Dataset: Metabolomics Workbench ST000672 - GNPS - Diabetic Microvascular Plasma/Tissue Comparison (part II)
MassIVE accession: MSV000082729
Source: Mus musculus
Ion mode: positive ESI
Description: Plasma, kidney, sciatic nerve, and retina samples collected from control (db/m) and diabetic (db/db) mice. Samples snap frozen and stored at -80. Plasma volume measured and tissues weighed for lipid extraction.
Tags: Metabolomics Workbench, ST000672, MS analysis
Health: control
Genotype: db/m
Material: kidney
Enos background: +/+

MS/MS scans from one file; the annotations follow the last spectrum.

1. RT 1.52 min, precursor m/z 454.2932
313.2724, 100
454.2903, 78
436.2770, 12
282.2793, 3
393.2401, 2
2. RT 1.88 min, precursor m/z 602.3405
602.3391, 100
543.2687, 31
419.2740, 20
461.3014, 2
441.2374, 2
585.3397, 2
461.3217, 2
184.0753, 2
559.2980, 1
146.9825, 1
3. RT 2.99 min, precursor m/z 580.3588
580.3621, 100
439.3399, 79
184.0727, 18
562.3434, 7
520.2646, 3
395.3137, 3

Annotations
1 (454.2932): LPE 16:0, C21H44NO7P, [M+H]+; lysophosphatidylethanolamine by its class-specific fragments.
2 (602.3405): Composition C28H54NNaO9P+; not identified further. Estimated probability 0.97.
3 (580.3588): Composition C28H55NO9P+; not identified further. Likely class: Glycerophospholipids.
